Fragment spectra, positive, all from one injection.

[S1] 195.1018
58.0657 31
67.0547 29 (C5H7+ (C6H8O3 lost))
73.0287 13 (C3H5O2+ (C8H10O lost))
79.0545 47 (C6H7+ (C5H8O3 lost))
81.0701 57 (C6H9+ (C5H6O3 lost))
83.0493 32 (C5H7O+ (C6H8O2 lost))
89.0598 34
91.0544 20 (C7H7+ (C4H8O3 lost))
93.0700 77 (C7H9+ (C4H6O3 lost))
95.0857 35 (C7H11+ (C4H4O3 lost))
97.0650 15 (C6H9O+ (C5H6O2 lost))
107.0493 16 (C7H7O+ (C4H8O2 lost))
107.0856 48 (C8H11+ (C3H4O3 lost))
121.1013 20
125.0598 15 (C7H9O2+ (C4H6O lost))
125.0963 18 (C8H13O+ (C3H2O2 lost))
125.9645 15
126.9720 12
131.0856 18 (C10H11+ (CH2O2 + H2O lost))
131.9510 14
133.1013 15 (C10H13+ (CH2O3 lost))
135.0442 100 (C8H7O2+ (C3H8O lost))
135.0806 19 (C9H11O+ (C2H4O2 lost))
135.1170 92
137.0962 17 (C9H13O+ (C2H2O2 lost))
138.0914 18
139.0757 16 (C8H11O2+ (C3H4O lost))
149.0965 21 (C10H13O+ (CH2O2 lost))
149.1327 19
149.9617 26
153.0912 85 (C9H13O2+ (C2H2O lost))
159.1171 19
172.9778 16
177.1275 21
179.1069 15
195.1013 27 (C11H15O3+ (precursor))
Annotation?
Likely formula C11H14O3 ([M+H]+, ion C11H15O3+). Retention time: 3.1 min.

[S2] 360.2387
55.0547 6 (C4H7+)
69.0702 6 (C5H9+)
71.0495 8 (C4H7O+)
81.0702 20 (C6H9+)
83.0494 8 (C5H7O+)
84.0809 8 (C5H10N+)
86.0603 6 (C4H8NO+)
86.0966 42 (C5H12N+)
93.0700 26 (C7H9+)
95.0857 14 (C7H11+)
105.0337 42 (C7H5O+)
105.0701 9 (C8H9+)
107.0857 13 (C8H11+)
109.0650 8 (C7H9O+)
109.1014 11 (C8H13+)
111.0808 6 (C7H11O+)
119.0858 10 (C9H11+)
121.0651 7 (C8H9O+)
121.1013 14
123.0805 11 (C8H11O+)
123.1170 15 (C9H15+)
132.1021 35 (C6H14NO2+)
133.1013 23 (C10H13+)
135.1171 7 (C10H15+)
147.1170 32 (C11H15+)
151.1120 7 (C10H15O+)
163.0756 100 (C10H11O2+ (C8H23NO4 lost))
164.0789 11
165.1276 8 (C11H17O+ (C7H17NO5 lost))
175.1120 10 (C12H15O+ (C6H19NO5 lost))
193.1229 7 (C12H17O2+ (C6H17NO4 lost))
254.1747 6 (C14H24NO3+ (C4H10O3 lost))
260.2012 12 (C17H26NO+ (CH8O5 lost))
289.1800 6 (C18H25O3+ (H9NO3 lost))
306.2066 12 (C18H28NO3+ (3 H2O lost))
342.2274 8 (C18H32NO5+ (H2O lost))
What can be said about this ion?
Best ion formula, uncertain: C18H34NO6+. This ion alone may not settle the call. Retention time: 2.8 min.

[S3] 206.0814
146.0602 100 (C9H8NO+ (C2H4O2 lost))
147.0635 10
174.0552 10 (C10H8NO2+ (CH4O lost))
175.0585 1
206.0814 2 (C11H12NO3+ (precursor))
Annotation?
Likely formula C11H11NO3 ([M+H]+, ion C11H12NO3+). Retention time: 2.9 min.
Structure candidates for C11H11NO3 [M+H]+, most likely first: Methyl oxindole-3-acetate, COC(=O)CC1C(=O)Nc2ccccc21 (40%); something else (60%)

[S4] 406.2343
58.0656 2
69.0703 4
81.0701 4 (C6H9+)
84.0447 3
84.0810 5 (C5H10N+)
86.0966 35 (C5H12N+)
87.0999 2
93.0700 3
95.0492 3
95.0856 5 (C7H11+)
100.0758 9 (C5H10NO+)
101.0711 4 (C4H9N2O+)
107.0857 5 (C8H11+)
109.0650 3
109.1014 4 (C8H13+)
112.1122 21 (C7H14N+)
119.0857 3
120.0809 4
121.1014 4
123.1170 4 (C9H15+)
124.1124 3
126.1279 9 (C8H16N+)
127.0868 8 (C6H11N2O+)
135.0806 2
137.0600 5 (C8H9O2+)
152.1072 2
166.0865 3
169.1338 44 (C9H17N2O+)
170.1370 4
197.1287 8 (C10H17N2O2+)
213.1600 100 (C11H21N2O2+ (C10H11NO3 lost))
214.1636 11
241.1550 18 (C12H21N2O3+ (C9H11NO2 lost))
242.1583 2
279.1708 4
289.1801 4 (C18H25O3+ (C3H7N3O2 lost))
What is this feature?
Likely formula C21H31N3O5 ([M+H]+, ion C21H32N3O5+). Retention time: 3.0 min.

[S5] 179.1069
67.0546 1
79.0545 1
91.0544 17 (C7H7+ (C4H8O2 lost))
92.0578 1
93.0701 1
105.0336 1
105.0701 4
107.0856 1
111.9686 1
117.0701 5 (C9H9+ (C2H6O2 lost))
119.0494 1
119.0858 100 (C9H11+ (C2H4O2 lost))
120.0891 9
123.0806 1
133.1014 26 (C10H13+ (CH2O2 lost))
134.0602 1
134.1048 3
135.0808 1
137.0963 12 (C9H13O+ (C2H2O lost))
143.0858 1
161.0963 14 (C11H13O+ (H2O lost))
162.0996 1
179.1069 19 (C11H15O2+ (precursor))
What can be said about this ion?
The ion is C11H15O2+. Retention time: 2.5 min.

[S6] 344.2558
60.0813 9 (C3H10N+)
67.0547 7 (C5H7+)
70.0655 9 (C4H8N+)
72.0812 60 (C4H10N+)
81.0702 14 (C6H9+)
84.0811 10 (C5H10N+)
85.0287 42 (C4H5O2+)
86.0966 100 (C5H12N+)
91.0544 8 (C7H7+)
93.0700 9 (C7H9+)
95.0857 12 (C7H11+)
99.0806 8 (C6H11O+)
101.0235 7 (C4H5O3+)
105.0337 24 (C7H5O+)
105.0701 6 (C8H9+)
107.0858 8 (C8H11+)
109.1014 9 (C8H13+)
119.0858 44 (C9H11+)
123.0442 22 (C7H7O2+)
123.0806 9 (C8H11O+)
125.0963 11 (C8H13O+)
131.0857 7 (C10H11+)
132.1021 6 (C6H14NO2+)
133.1014 6 (C10H13+)
137.0964 49 (C9H13O+)
147.0808 8 (C10H11O+ (C7H23N3O3 lost))
149.0600 8 (C9H9O2+ (C8H25N3O2 lost))
163.0756 35 (C10H11O2+ (C7H23N3O2 lost))
164.0790 10
165.0913 13 (C10H13O2+ (C7H21N3O2 lost))
183.1016 10 (C10H15O3+ (C7H19N3O lost))
185.1651 71 (C10H21N2O+ (C7H13NO3 lost))
201.1126 12 (C10H17O4+ (C7H17N3 lost))
213.1600 23 (C11H21N2O2+ (C6H13NO2 lost))
245.1866 12 (C12H25N2O3+ (C5H9NO lost))
249.1486 14
What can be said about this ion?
Likely formula C17H33N3O4 ([M+H]+, ion C17H34N3O4+). Retention time: 2.6 min.

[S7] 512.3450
70.0655 51 (C4H8N+)
72.0811 5 (C4H10N+)
81.0702 3
86.0966 45 (C5H12N+)
87.1000 4
93.0700 4 (C7H9+)
95.0857 5 (C7H11+)
97.0650 3
107.0492 6 (C7H7O+)
107.0858 6 (C8H11+)
109.1014 6 (C8H13+)
116.0709 4
119.0856 4
120.0810 5 (C8H10N+)
121.1013 5
126.0222 17
127.0754 3
131.0857 4 (C10H11+)
133.1013 5 (C10H13+)
143.1179 14 (C7H15N2O+)
145.1014 5 (C11H13+)
147.1170 6 (C11H15+)
149.1326 4
157.1014 4
159.1172 6 (C12H15+)
171.1130 6 (C8H15N2O2+)
173.1327 4
180.1020 5 (C10H14NO2+)
183.1494 5 (C10H19N2O+)
199.1483 4 (C15H19+)
229.1550 100 (C11H21N2O3+)
230.1585 11
253.1954 3
271.2063 3
317.2269 3
335.2369 5
Identity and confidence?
Likely formula C25H45N5O6 ([M+H]+, ion C25H46N5O6+). Retention time: 3.1 min.

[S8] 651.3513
70.0655 100 (C4H8N+)
72.0811 3
83.0606 5 (C4H7N2+)
84.0446 4
86.0966 69 (C5H12N+)
87.0999 4
101.0711 7 (C4H9N2O+)
116.0709 4 (C5H10NO2+)
120.0809 28 (C8H10N+)
121.0841 3
129.0659 3
166.0865 3
167.0703 8 (C9H11O3+)
186.0916 9 (C12H12NO+)
203.1185 5 (C12H15N2O+)
215.0708 4 (C13H11O3+)
230.1290 21 (C13H16N3O+)
231.1131 47 (C13H15N2O2+)
232.1167 6
248.1396 40 (C13H18N3O2+)
249.1436 6
250.1439 3
258.1240 17 (C14H16N3O2+)
259.1081 9 (C14H15N2O3+)
263.1393 92 (C14H19N2O3+)
264.1428 12
267.1714 5 (C14H23N2O3+)
276.1345 34 (C14H18N3O3+)
277.1377 6
326.1862 5 (C19H24N3O2+)
351.1236 4
371.2090 7 (C20H27N4O3+)
372.1921 7 (C20H26N3O4+)
376.2231 5 (C20H30N3O4+)
389.2187 29 (C20H29N4O4+)
390.2215 7
What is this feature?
Likely formula C34H46N6O7 ([M+H]+, ion C34H47N6O7+). Likely class: Polypeptides. Retention time: 3.2 min.

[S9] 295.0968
67.0546 18 (C5H7+)
69.0703 14
79.0545 16 (C6H7+)
81.0701 26 (C6H9+)
83.0493 7 (C5H7O+)
83.0858 7
85.0650 7
86.0967 11
87.0442 8 (C4H7O2+)
91.0545 7 (C7H7+)
93.0700 17 (C7H9+)
95.0493 8 (C6H7O+)
95.0856 30
105.0701 9 (C8H9+ (C10H6O4 lost))
107.0491 9 (C7H7O+ (C11H8O3 lost))
107.0855 16
109.0650 10 (C7H9O+ (C11H6O3 lost))
109.1015 15
119.0857 11
121.1012 16
123.0806 9
125.0962 9
133.1014 10
135.1170 24
147.1170 10
151.1119 12
163.0392 100 (C9H7O3+ (C9H8O lost))
164.0425 18
173.1327 6
180.1019 9
221.0964 8 (C16H13O+ (C2H2O3 lost))
249.0908 14 (C17H13O2+ (CH2O2 lost))
267.1017 21 (C17H15O3+ (CO lost))
277.1426 8
277.2164 16
295.0970 54 (C18H15O4+ (precursor))
Which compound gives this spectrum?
The ion is best explained as C18H15O4+. Retention time: 3.1 min.

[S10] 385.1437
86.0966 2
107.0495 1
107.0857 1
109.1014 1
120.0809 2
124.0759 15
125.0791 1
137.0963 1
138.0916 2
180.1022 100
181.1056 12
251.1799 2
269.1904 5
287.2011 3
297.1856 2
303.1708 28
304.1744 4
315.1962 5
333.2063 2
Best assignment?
Not annotated. Retention time: 2.8 min.

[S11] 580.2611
70.0655 7
81.0702 14
86.0966 12
93.0701 9
95.0856 12
105.0701 7
107.0857 17 (C8H11+)
109.1014 11
110.0715 7
116.0708 9
119.0857 13
121.1013 14
126.0222 100 (C2H8NO3S+)
133.1014 13 (C10H13+)
135.1170 21 (C10H15+)
145.1015 8
147.1170 12 (C11H15+)
149.1329 12 (C11H17+)
159.1170 11 (C12H15+)
161.1328 15 (C12H17+)
175.1481 8 (C13H19+)
177.1276 7 (C12H17O+)
199.1482 7 (C15H19+)
201.1642 9 (C15H21+)
203.1431 7
208.0641 20 (C7H14NO4S+)
211.1484 8 (C16H19+)
215.1797 17 (C16H23+)
225.1627 7
229.1591 10 (C16H21O+)
229.1953 8 (C17H25+)
263.1394 7
321.2577 12 (C24H33+)
339.2689 22 (C24H35O+)
464.2833 28
465.2870 7
Which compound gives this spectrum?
Level 3: C26H45NO9S2 | [M+H]+ | CC(CCC(=O)NCCS(=O)(=O)O)C1CCC2C3C(O)CC4CC(OS(=O)(=O)O)CCC4(C)C3CCC12C or isomer The isomer CC(CCC(=O)NCCS(=O)(=O)O)C1CCC2C3CCC4CC(OS(=O)(=O)O)CCC4(C)C3CC(O)C12C fits about as well. Retention time: 3.3 min.

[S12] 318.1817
69.0703 4 (C5H9+)
81.0702 10 (C6H9+)
84.0810 29 (C5H10N+)
86.0966 11 (C5H12N+)
93.0700 4
95.0492 4 (C6H7O+)
95.0858 7 (C7H11+)
105.0701 4
107.0857 4 (C8H11+)
109.0649 5 (C7H9O+)
109.1013 7 (C8H13+)
111.0806 5 (C7H11O+)
121.0650 4
121.1014 7
123.0442 14 (C7H7O2+ (C10H17N3O lost))
123.0807 4
124.0759 7 (C7H10NO+ (C10H14N2O2 lost))
131.0858 5 (C10H11+ (C7H13N3O3 lost))
132.1020 6 (C6H14NO2+ (C11H10N2O lost))
133.1014 7 (C10H13+ (C7H11N3O3 lost))
135.0807 4
135.1171 4
147.1171 4
149.0964 5 (C10H13O+ (C7H11N3O2 lost))
150.0916 4 (C9H12NO+ (C8H12N2O2 lost))
162.0555 5 (C9H8NO2+ (C8H16N2O lost))
167.0705 14 (C9H11O3+ (C8H13N3 lost))
175.0755 6 (C11H11O2+ (C6H13N3O lost))
180.1019 7 (C10H14NO2+ (C7H10N2O lost))
194.0813 6 (C10H12NO3+ (C7H12N2 lost))
196.0969 4
257.1652 5 (C16H21N2O+ (CH3NO2 lost))
273.1237 100 (C15H17N2O3+ (C2H7N lost))
274.1273 20
283.1083 4
301.1550 10 (C17H21N2O3+ (NH3 lost))
Identity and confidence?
Best ion formula, uncertain: C17H24N3O3+. Retention time: 2.7 min.

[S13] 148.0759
94.0653 1 (C6H8N+ (C3H2O lost))
105.0337 11 (C7H5O+ (C2H5N lost))
106.0653 11 (C7H8N+ (C2H2O lost))
107.0687 1
118.0655 1 (C8H8N+ (CH2O lost))
119.0686 4
120.0809 1 (C8H10N+ (CO lost))
130.0654 5 (C9H8N+ (H2O lost))
131.0686 1
148.0759 100 (C9H10NO+ (precursor))
What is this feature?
Likely formula C9H9NO ([M+H]+, ion C9H10NO+). Retention time: 2.8 min.
Structure candidates for C9H9NO [M+H]+, most likely first: O=C1CCc2ccccc2N1 (49%); something else (51%)

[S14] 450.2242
69.0704 1
70.0655 20 (C4H8N+)
81.0701 3
84.0809 1
86.0966 3
93.0700 1
95.0856 2
97.0650 1
99.0806 2
107.0856 2
109.1011 2
116.0708 96 (C5H10NO2+)
117.0741 5
119.0858 1
120.0810 100 (C8H10N+)
121.0843 8
121.1012 2
124.0395 4
127.1119 1
130.0653 1
133.1015 1
135.1169 1
142.0863 3
145.1013 2
147.1169 1
156.0770 1
157.1012 1
159.1170 2
160.0971 2
170.0601 1
179.0704 1
225.0759 2
263.1395 4
271.2060 1
281.2267 2
433.3324 2
What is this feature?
Likely formula C22H31N3O7 ([M+H]+, ion C22H32N3O7+). Retention time: 3.1 min.

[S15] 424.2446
70.0655 32 (C4H8N+)
72.0811 8 (C4H10N+)
79.0544 4 (C6H7+)
81.0701 6 (C6H9+)
82.0654 5 (C5H8N+)
84.0811 8 (C5H10N+)
86.0966 29 (C5H12N+)
88.0758 4
93.0701 4
95.0493 5 (C6H7O+)
100.0759 38 (C5H10NO+)
105.0701 4 (C8H9+)
107.0494 6 (C7H7O+)
107.0857 4 (C8H11+)
109.0649 4 (C7H9O+)
110.0715 7 (C5H8N3+)
112.0871 8 (C5H10N3+)
116.0708 6 (C5H10NO2+)
118.0864 100 (C5H12NO2+)
119.0899 5
120.0808 5 (C8H10N+)
123.0807 5 (C8H11O+)
128.0708 12 (C6H10NO2+)
135.0806 6 (C9H11O+)
137.0598 5 (C8H9O2+)
145.0972 5 (C6H13N2O2+)
145.1020 4 (C11H13+)
151.1121 4 (C10H15O+)
187.1445 19 (C9H19N2O2+)
215.1392 5 (C10H19N2O3+)
231.1707 50 (C11H23N2O3+ (C10H11NO3 lost))
232.1741 8
259.1654 11 (C12H23N2O4+ (C9H11NO2 lost))
271.1704 4 (C18H23O2+ (C3H11N3O4 lost))
289.1799 8 (C18H25O3+ (C3H9N3O3 lost))
291.1962 5 (C18H27O3+ (C3H7N3O3 lost))
Annotation?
Likely formula C21H33N3O6 ([M+H]+, ion C21H34N3O6+). Likely class: Carboxylic acids and derivatives. Retention time: 2.6 min.

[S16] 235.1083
145.0762 1
146.0967 1
147.0918 11 (C9H11N2+ (C3H4O3 lost))
148.0952 1
161.1075 3 (C10H13N2+ (C2H2O3 lost))
173.0712 2
189.1024 10 (C11H13N2O+ (CH2O2 lost))
190.1060 1
190.1591 1
191.0817 42 (C10H11N2O2+ (C2H4O lost))
192.0851 5
202.0737 1
207.1131 1
217.0975 66 (C12H13N2O2+ (H2O lost))
218.1010 8
218.1541 1
235.1080 100 (C12H15N2O3+ (precursor))
Which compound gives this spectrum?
The ion is C12H15N2O3+. Retention time: 2.6 min.

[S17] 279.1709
55.0548 6 (C4H7+)
57.0704 2
67.0546 2
69.0703 2
81.0701 3
83.0493 3
84.0810 2
86.0966 15 (C5H12N+ (C10H11NO3 lost))
93.0700 3
95.0857 3
97.0650 2
101.0599 9 (C5H9O2+ (C10H14N2O lost))
107.0493 37 (C7H7O+ (C8H16N2O2 lost))
107.0857 2
111.0805 2
120.0810 100 (C8H10N+ (C7H13NO3 lost))
121.0842 7
121.1013 2
123.0919 3
132.1022 6 (C6H14NO2+ (C9H9NO lost))
133.0650 12 (C9H9O+ (C6H14N2O2 lost))
133.1013 2
135.0809 2
144.0811 3
145.0652 7 (C10H9O+ (C5H14N2O2 lost))
149.0234 10 (C8H5O3+ (C7H18N2 lost))
151.1119 3
160.0796 5
161.0599 5 (C10H9O2+ (C5H14N2O lost))
179.1543 9 (C11H19N2+ (C4H4O3 lost))
187.0757 12 (C12H11O2+ (C3H12N2O lost))
223.1449 2
239.1070 4
261.1484 2
263.1068 14
279.1711 4 (C15H23N2O3+ (precursor))
Identity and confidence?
Likely formula C15H22N2O3 ([M+H]+, ion C15H23N2O3+). Likely class: Carboxylic acids and derivatives. Retention time: 2.9 min.

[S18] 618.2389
70.0655 17 (C4H8N+)
72.0811 4 (C4H10N+)
86.0966 16 (C5H12N+)
93.0701 2
116.0707 23 (C5H10NO2+)
120.0809 28 (C8H10N+)
126.0221 2
137.0598 3
148.0040 100
149.0600 3
150.0000 2
161.0600 3
180.1020 2
215.1393 10
216.0872 3
226.0710 3
242.1501 2
243.0978 3
263.1392 12
301.1070 3
319.2422 2
329.1713 7
337.2538 3
338.2552 2
357.1653 7
359.2346 3
377.2458 2
395.2560 17
396.2597 4
413.2648 3
464.2681 2
465.2666 2
484.2497 4
502.2585 6
520.2705 5 (C26H43NNaO6S+ (H2O4S lost))
521.2732 2
Which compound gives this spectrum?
Likely formula C26H45NO10S2 ([M+Na]+, ion C26H45NNaO10S2+). Likely class: Steroids and steroid derivatives. Retention time: 3.1 min.

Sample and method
Organism or sample type: Mus musculus
Mass spectrometer: Q Exactive
Sample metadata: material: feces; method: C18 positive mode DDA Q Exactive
Project: Maternal Infant Mouse Antibiotics
Accession: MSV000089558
